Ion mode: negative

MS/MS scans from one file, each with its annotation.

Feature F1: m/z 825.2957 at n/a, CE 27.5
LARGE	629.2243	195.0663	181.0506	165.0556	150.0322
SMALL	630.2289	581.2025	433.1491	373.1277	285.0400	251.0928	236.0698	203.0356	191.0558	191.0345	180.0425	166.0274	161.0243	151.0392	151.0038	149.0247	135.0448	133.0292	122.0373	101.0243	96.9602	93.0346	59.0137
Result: Composition C42H49O17-; not identified further.
Peaks:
  59.0137 C2H3O2-
  93.0346 C6H5O-
  101.0243 C4H5O3-
  122.0373 C7H6O2-•
  133.0292 C8H5O2-
  135.0448 C8H7O2-
  149.0247 C8H5O3-
  150.0322 C8H6O3-•
  161.0243 C9H5O3-
  165.0556 C9H9O3-
  166.0274 C8H6O4-•
  181.0506 C9H9O4-
  191.0345 C10H7O4-
  191.0558 C7H11O6-
  195.0663 C10H11O4-
  203.0356 C11H7O4-
  251.0928 C13H15O5-
  581.2025 C31H33O11-
  629.2243 C32H37O13-

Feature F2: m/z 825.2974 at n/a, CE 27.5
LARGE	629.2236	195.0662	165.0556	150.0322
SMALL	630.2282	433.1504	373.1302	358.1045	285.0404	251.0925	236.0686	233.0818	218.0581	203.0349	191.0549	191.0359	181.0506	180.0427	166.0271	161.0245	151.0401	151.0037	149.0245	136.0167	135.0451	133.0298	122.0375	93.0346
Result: Composition C42H49O17-; not identified further.
Peaks:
  93.0346 C6H5O-
  122.0375 C7H6O2-•
  133.0298 C8H5O2-
  135.0451 C8H7O2-
  149.0245 C8H5O3-
  150.0322 C8H6O3-•
  151.0401 C8H7O3-
  161.0245 C9H5O3-
  165.0556 C9H9O3-
  166.0271 C8H6O4-•
  181.0506 C9H9O4-
  191.0359 C10H7O4-
  195.0662 C10H11O4-
  203.0349 C11H7O4-
  233.0818 C13H13O4-
  251.0925 C13H15O5-
  285.0404 C15H9O6-
  373.1302 C20H21O7-
  433.1504 C22H25O9-
  629.2236 C32H37O13-

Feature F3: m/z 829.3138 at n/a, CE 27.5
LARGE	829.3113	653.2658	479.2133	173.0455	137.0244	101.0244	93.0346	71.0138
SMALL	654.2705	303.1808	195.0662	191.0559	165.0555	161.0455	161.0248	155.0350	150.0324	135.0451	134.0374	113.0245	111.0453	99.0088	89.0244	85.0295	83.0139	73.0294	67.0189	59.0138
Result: Likely formula C38H54O20 ([M-H]-, ion C38H53O20-).
Peaks:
  59.0138 C2H3O2-
  67.0189 C4H3O-
  71.0138 C3H3O2-
  73.0294 C3H5O2-
  83.0139 C4H3O2-
  85.0295 C4H5O2-
  89.0244 C3H5O3-
  93.0346 C6H5O-
  99.0088 C4H3O3-
  101.0244 C4H5O3-
  111.0453 C6H7O2-
  113.0245 C5H5O3-
  135.0451 C8H7O2-
  137.0244 C7H5O3-
  155.0350 C7H7O4-
  161.0248 C9H5O3-
  161.0455 C6H9O5-
  165.0555 C9H9O3-
  173.0455 C7H9O5-
  191.0559 C7H11O6-
  195.0662 C10H11O4-
  479.2133 C21H35O12-
  653.2658 C28H45O17-
  829.3113 C38H53O20- precursor

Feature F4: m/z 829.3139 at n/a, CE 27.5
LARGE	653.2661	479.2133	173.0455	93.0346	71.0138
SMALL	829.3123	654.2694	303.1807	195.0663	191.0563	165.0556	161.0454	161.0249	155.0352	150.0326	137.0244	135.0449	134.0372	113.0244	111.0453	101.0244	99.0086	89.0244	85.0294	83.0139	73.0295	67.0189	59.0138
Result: Likely formula C38H54O20 ([M-H]-, ion C38H53O20-).
Peaks:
  59.0138 C2H3O2-
  67.0189 C4H3O-
  71.0138 C3H3O2-
  73.0295 C3H5O2-
  83.0139 C4H3O2-
  85.0294 C4H5O2-
  89.0244 C3H5O3-
  93.0346 C6H5O-
  101.0244 C4H5O3-
  111.0453 C6H7O2-
  113.0244 C5H5O3-
  137.0244 C7H5O3-
  155.0352 C7H7O4-
  161.0249 C9H5O3-
  161.0454 C6H9O5-
  165.0556 C9H9O3-
  173.0455 C7H9O5-
  191.0563 C7H11O6-
  195.0663 C10H11O4-
  479.2133 C21H35O12-
  653.2661 C28H45O17-
  829.3123 C38H53O20- precursor

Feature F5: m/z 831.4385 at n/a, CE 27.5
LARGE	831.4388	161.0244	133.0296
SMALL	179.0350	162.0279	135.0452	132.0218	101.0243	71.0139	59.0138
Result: Not annotated.

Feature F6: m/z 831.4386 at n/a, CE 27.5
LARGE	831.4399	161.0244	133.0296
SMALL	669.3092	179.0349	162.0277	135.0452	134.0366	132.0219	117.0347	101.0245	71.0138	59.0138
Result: Unassigned.

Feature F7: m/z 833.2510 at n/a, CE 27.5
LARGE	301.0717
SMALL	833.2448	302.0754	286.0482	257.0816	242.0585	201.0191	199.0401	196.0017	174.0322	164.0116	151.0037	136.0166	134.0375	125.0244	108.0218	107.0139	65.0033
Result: Unassigned.

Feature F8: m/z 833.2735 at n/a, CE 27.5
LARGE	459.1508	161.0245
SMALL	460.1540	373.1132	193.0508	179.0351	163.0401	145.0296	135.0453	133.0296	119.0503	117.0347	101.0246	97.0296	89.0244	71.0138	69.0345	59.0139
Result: No confident match or formula.

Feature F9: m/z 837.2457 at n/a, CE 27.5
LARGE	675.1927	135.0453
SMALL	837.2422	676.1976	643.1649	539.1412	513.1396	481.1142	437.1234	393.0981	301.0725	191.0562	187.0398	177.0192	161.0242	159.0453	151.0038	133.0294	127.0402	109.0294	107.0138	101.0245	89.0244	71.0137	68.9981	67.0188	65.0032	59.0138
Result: Likely formula C38H46O21 ([M-H]-, ion C38H45O21-).
Peaks:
  59.0138 C2H3O2-
  65.0032 C4HO-
  67.0188 C4H3O-
  68.9981 C3HO2-
  71.0137 C3H3O2-
  101.0245 C4H5O3-
  109.0294 C6H5O2-
  127.0402 C6H7O3-
  133.0294 C8H5O2-
  135.0453 C8H7O2-
  161.0242 C9H5O3-
  177.0192 C9H5O4-
  187.0398 C11H7O3-
  191.0562 C7H11O6-
  301.0725 C16H13O6-
  393.0981 C22H17O7-
  481.1142 C25H21O10-
  539.1412 C24H27O14-
  675.1927 C32H35O16-
  837.2422 C38H45O21- precursor

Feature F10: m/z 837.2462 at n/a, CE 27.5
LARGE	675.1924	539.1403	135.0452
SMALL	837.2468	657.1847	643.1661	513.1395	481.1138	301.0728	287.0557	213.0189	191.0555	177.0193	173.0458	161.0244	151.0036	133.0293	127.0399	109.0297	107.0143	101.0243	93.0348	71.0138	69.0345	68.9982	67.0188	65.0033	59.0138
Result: Likely formula C38H46O21 ([M-H]-, ion C38H45O21-).
Peaks:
  59.0138 C2H3O2-
  65.0033 C4HO-
  67.0188 C4H3O-
  68.9982 C3HO2-
  69.0345 C4H5O-
  71.0138 C3H3O2-
  93.0348 C6H5O-
  101.0243 C4H5O3-
  109.0297 C6H5O2-
  127.0399 C6H7O3-
  133.0293 C8H5O2-
  135.0452 C8H7O2-
  161.0244 C9H5O3-
  173.0458 C7H9O5-
  177.0193 C9H5O4-
  191.0555 C7H11O6-
  301.0728 C16H13O6-
  481.1138 C25H21O10-
  539.1403 C24H27O14-
  657.1847 C32H33O15-
  675.1924 C32H35O16-
  837.2468 C38H45O21- precursor

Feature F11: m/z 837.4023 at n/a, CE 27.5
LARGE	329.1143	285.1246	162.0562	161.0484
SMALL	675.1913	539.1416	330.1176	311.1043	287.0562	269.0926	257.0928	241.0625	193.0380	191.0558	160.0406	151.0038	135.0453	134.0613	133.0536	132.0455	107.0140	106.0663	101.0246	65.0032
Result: Not annotated.

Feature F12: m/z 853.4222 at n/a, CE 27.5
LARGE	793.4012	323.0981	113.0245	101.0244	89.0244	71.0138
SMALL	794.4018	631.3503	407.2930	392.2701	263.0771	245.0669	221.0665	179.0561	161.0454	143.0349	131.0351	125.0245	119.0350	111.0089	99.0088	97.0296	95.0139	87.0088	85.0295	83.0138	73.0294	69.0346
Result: Likely formula C41H62O15 ([M+CH3COO]-, ion C43H65O17-).
Peaks:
  69.0346 C4H5O-
  71.0138 C3H3O2-
  73.0294 C3H5O2-
  83.0138 C4H3O2-
  85.0295 C4H5O2-
  87.0088 C3H3O3-
  89.0244 C3H5O3-
  95.0139 C5H3O2-
  97.0296 C5H5O2-
  99.0088 C4H3O3-
  101.0244 C4H5O3-
  113.0245 C5H5O3-
  119.0350 C4H7O4-
  125.0245 C6H5O3-
  131.0351 C5H7O4-
  143.0349 C6H7O4-
  161.0454 C6H9O5-
  179.0561 C6H11O6-
  221.0665 C8H13O7-
  263.0771 C10H15O8-
  323.0981 C12H19O10-
  631.3503 C35H51O10-
  793.4012 C41H61O15- (C2H4O2 lost)

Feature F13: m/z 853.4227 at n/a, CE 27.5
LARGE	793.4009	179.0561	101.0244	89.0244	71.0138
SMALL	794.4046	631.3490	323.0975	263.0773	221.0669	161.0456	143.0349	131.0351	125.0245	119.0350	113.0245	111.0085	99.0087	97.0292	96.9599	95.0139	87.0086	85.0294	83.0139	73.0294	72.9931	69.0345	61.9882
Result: Likely formula C41H62O15 ([M+CH3COO]-, ion C43H65O17-).
Peaks:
  71.0138 C3H3O2-
  73.0294 C3H5O2-
  83.0139 C4H3O2-
  85.0294 C4H5O2-
  87.0086 C3H3O3-
  89.0244 C3H5O3-
  95.0139 C5H3O2-
  97.0292 C5H5O2-
  99.0087 C4H3O3-
  101.0244 C4H5O3-
  113.0245 C5H5O3-
  119.0350 C4H7O4-
  125.0245 C6H5O3-
  131.0351 C5H7O4-
  143.0349 C6H7O4-
  161.0456 C6H9O5-
  179.0561 C6H11O6-
  221.0669 C8H13O7-
  263.0773 C10H15O8-
  631.3490 C35H51O10-
  793.4009 C41H61O15- (C2H4O2 lost)

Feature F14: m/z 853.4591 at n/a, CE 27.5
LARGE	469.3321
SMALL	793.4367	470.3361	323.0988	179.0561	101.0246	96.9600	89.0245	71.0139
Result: Likely formula C42H66O14 ([M+CH3COO]-, ion C44H69O16-). Likely class: Prenol lipids.
Peaks:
  323.0988 C12H19O10-
  469.3321 C30H45O4-

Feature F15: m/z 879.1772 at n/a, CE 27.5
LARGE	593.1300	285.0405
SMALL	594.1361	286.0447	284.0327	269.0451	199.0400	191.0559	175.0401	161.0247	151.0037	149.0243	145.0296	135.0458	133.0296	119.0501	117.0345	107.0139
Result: No confident match or formula.

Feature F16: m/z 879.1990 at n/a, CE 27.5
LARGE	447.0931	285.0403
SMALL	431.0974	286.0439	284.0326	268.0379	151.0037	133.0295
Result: Unassigned.

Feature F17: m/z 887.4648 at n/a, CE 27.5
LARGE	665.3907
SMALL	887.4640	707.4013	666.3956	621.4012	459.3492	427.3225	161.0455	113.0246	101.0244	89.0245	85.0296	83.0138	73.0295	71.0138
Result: Likely formula C42H68O16 ([M+CH3COO]-, ion C44H71O18-).
Peaks:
  71.0138 C3H3O2-
  73.0295 C3H5O2-
  85.0296 C4H5O2-
  101.0244 C4H5O3-
  113.0246 C5H5O3-
  621.4012 C35H57O9-
  665.3907 C36H57O11-
  707.4013 C38H59O12-
  887.4640 C44H71O18- precursor

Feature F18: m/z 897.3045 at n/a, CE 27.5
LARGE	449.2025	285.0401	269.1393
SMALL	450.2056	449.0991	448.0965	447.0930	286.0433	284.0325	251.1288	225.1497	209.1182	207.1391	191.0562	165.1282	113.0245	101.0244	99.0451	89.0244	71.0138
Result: No annotation.

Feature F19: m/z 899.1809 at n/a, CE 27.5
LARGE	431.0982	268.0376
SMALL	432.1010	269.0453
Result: No annotation.

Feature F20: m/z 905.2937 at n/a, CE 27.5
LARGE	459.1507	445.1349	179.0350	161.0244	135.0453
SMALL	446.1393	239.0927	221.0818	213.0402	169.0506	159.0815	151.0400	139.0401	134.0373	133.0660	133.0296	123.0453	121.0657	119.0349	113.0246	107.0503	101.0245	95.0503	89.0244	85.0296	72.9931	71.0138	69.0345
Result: Composition C39H53O24-; not identified further.
Peaks:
  69.0345 C4H5O-
  71.0138 C3H3O2-
  72.9931 C2HO3-
  89.0244 C3H5O3-
  95.0503 C6H7O-
  101.0245 C4H5O3-
  107.0503 C7H7O-
  133.0296 C8H5O2-
  135.0453 C8H7O2-
  139.0401 C7H7O3-
  151.0400 C8H7O3-
  161.0244 C9H5O3-
  179.0350 C9H7O4-
  213.0402 C9H9O6-
  221.0818 C12H13O4-
  239.0927 C12H15O5-
  445.1349 C19H25O12-
  459.1507 C20H27O12-

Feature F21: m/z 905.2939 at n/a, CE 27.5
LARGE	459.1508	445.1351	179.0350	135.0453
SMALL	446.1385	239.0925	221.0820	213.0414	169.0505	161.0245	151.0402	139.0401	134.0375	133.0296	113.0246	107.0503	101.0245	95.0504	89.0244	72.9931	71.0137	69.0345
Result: Composition C39H53O24-; not identified further.
Peaks:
  71.0137 C3H3O2-
  72.9931 C2HO3-
  89.0244 C3H5O3-
  95.0504 C6H7O-
  107.0503 C7H7O-
  133.0296 C8H5O2-
  135.0453 C8H7O2-
  139.0401 C7H7O3-
  151.0402 C8H7O3-
  161.0245 C9H5O3-
  179.0350 C9H7O4-
  213.0414 C9H9O6-
  221.0820 C12H13O4-
  445.1351 C19H25O12-
  459.1508 C20H27O12-

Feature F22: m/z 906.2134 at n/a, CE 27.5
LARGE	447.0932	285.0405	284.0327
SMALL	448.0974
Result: No annotation.
